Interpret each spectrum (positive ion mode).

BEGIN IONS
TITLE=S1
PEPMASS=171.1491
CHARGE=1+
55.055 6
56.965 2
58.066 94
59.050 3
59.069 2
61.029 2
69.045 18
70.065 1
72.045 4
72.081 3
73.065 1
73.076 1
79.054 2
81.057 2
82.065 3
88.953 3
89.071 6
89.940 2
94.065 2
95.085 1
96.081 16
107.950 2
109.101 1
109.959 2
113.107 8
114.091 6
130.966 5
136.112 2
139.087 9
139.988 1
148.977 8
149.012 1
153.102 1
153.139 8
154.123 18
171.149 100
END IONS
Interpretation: C9H19N2O+; most likely C9H18N2O as [M+H]+. No structure assigned. Retention time: 0.3 min.
Ranked candidates for C9H18N2O [M+H]+: CC1(C)CC(=NO)CC(C)(C)N1, p=0.38; something else, p=0.62
Peak formulas, by exact mass: 171.149: C9H19N2O+ (precursor); 154.123: C9H16NO+ loss of NH3; 153.139: C9H17N2+ loss of H2O; 114.091: C6H12NO+ loss of C3H7N; 113.107: C6H13N2+ loss of C3H6O; 96.081: C6H10N+ loss of C3H9NO; 89.071: C3H9N2O+ loss of C6H10; 72.045: C3H6NO+ loss of C6H13N; 69.045: C3H5N2+ loss of C6H14O; 58.066: C3H8N+ loss of C6H11NO; 55.055: C4H7+ loss of C5H12N2O

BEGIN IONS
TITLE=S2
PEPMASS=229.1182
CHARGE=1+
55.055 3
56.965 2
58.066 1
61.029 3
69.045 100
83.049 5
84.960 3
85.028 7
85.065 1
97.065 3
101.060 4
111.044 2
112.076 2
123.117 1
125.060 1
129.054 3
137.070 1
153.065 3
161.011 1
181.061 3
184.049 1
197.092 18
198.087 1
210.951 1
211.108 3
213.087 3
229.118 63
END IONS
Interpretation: Tentative composition C10H17N2O4+. Likely class: Organooxygen compounds. Retention time: 0.3 min.
Peak formulas, by exact mass: 229.118: C10H17N2O4+ (precursor); 197.092: C9H13N2O3+ loss of CH4O; 85.028: C4H5O2+ loss of C6H12N2O2; 83.049: C5H7O+ loss of C5H10N2O3; 69.045: C3H5N2+ loss of C7H12O4

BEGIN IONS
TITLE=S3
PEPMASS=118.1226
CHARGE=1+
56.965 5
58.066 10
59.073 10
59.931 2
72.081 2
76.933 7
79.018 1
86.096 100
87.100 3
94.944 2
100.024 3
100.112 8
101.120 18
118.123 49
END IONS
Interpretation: Composition C6H16NO+; not identified further. Retention time: 0.3 min.
Ranked candidates for C6H15NO [M+H]+: N,N-diethylethanamine oxide, CC[N+]([O-])(CC)CC, p=0.10; something else, p=0.90
Peak formulas, by exact mass: 118.123: C6H16NO+ (precursor); 100.112: C6H14N+ loss of H2O; 86.096: C5H12N+ loss of CH4O; 58.066: C3H8N+ loss of C3H8O

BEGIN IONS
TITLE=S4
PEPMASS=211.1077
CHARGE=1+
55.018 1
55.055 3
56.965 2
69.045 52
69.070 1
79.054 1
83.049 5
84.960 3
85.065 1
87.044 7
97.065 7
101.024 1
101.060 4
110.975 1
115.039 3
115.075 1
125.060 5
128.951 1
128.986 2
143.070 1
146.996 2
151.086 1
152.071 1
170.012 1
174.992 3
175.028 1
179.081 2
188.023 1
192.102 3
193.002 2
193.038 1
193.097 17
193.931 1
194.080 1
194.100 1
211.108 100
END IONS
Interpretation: C10H15N2O3+; most likely C10H14N2O3 as [M+H]+. No structure assigned. Retention time: 0.3 min.
Ranked candidates for C10H14N2O3 [M+H]+: O=C(O)CCCCCC(=O)n1ccnc1 (in silico), p=0.11; something else, p=0.89
Peak formulas, by exact mass: 211.108: C10H15N2O3+ (precursor); 193.097: C10H13N2O2+ loss of H2O; 179.081: C9H11N2O2+ loss of CH4O; 125.060: C7H9O2+ loss of C3H6N2O; 115.039: C5H7O3+ loss of C5H8N2; 101.060: C5H9O2+ loss of C5H6N2O; 97.065: C6H9O+ loss of C4H6N2O2; 87.044: C4H7O2+ loss of C6H8N2O; 83.049: C5H7O+ loss of C5H8N2O2; 69.045: C3H5N2+ loss of C7H10O3; 55.055: C4H7+ loss of C6H8N2O3

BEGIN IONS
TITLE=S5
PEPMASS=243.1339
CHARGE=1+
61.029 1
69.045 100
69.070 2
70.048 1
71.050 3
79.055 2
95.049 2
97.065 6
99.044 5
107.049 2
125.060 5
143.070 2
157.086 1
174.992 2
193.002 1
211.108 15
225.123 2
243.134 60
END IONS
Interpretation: C11H19N2O4+; most likely C11H18N2O4 as [M+H]+. No structure assigned. Retention time: 0.3 min.
Peak formulas, by exact mass: 243.134: C11H19N2O4+ (precursor); 211.108: C10H15N2O3+ loss of CH4O; 125.060: C7H9O2+ loss of C4H10N2O2; 99.044: C5H7O2+ loss of C6H12N2O2; 97.065: C6H9O+ loss of C5H10N2O3; 69.045: C3H5N2+ loss of C8H14O4

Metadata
MS platform: Q Exactive
Run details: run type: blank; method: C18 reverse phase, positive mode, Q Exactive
Project: ONR Primary - plasma
Keywords: sleep, GNPS, plasma, metabolomics
